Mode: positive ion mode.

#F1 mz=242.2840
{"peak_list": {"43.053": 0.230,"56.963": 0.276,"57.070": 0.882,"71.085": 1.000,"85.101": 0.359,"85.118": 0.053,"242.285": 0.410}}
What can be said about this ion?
Composition C16H36N+; not identified further. Likely class: Organonitrogen compounds. tR 4.3 min.
Peak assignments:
  43.053: C3H7+
  57.070: C4H9+
  71.085: C5H11+
  85.101: C6H13+
  242.285: precursor

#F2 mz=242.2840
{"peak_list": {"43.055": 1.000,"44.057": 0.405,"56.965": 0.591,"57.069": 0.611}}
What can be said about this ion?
Composition C16H36N+; not identified further. Likely class: Organonitrogen compounds. tR 4.3 min.
Peak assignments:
  43.055: C3H7+
  57.069: C4H9+

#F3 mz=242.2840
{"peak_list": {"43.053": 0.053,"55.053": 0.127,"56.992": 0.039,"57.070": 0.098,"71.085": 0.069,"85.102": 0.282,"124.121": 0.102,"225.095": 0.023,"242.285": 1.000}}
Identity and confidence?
Composition C16H36N+; not identified further. Likely class: Organonitrogen compounds. tR 4.3 min.
Peak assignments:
  43.053: C3H7+
  55.053: C4H7+
  57.070: C4H9+
  71.085: C5H11+
  85.102: C6H13+
  242.285: precursor

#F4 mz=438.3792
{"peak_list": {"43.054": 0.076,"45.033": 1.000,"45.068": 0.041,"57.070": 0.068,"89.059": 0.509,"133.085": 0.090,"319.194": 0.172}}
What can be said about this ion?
C23H52NO6+; most likely C23H48O6 as [M+NH4]+. No structure assigned. Likely class: Organooxygen compounds. tR 4.0 min.
Chance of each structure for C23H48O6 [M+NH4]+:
  2-[2-[2-[2-(2-tridecoxyethoxy)ethoxy]ethoxy]ethoxy]ethanol, CCCCCCCCCCCCCOCCOCCOCCOCCOCCO: 0.45
  other: 0.55
Peak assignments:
  43.054: C3H7+
  45.033: C2H5O+
  57.070: C4H9+

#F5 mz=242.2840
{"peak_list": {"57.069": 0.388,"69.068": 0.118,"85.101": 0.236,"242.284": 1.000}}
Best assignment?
Composition C16H36N+; not identified further. Likely class: Organonitrogen compounds. tR 4.4 min.
Peak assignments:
  57.069: C4H9+
  85.101: C6H13+
  242.284: precursor

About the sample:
Sample origin: Thapsia garganica
Preparation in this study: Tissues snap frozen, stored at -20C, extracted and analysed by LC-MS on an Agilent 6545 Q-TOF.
Study: Thapsia Chemical Defense
Accession: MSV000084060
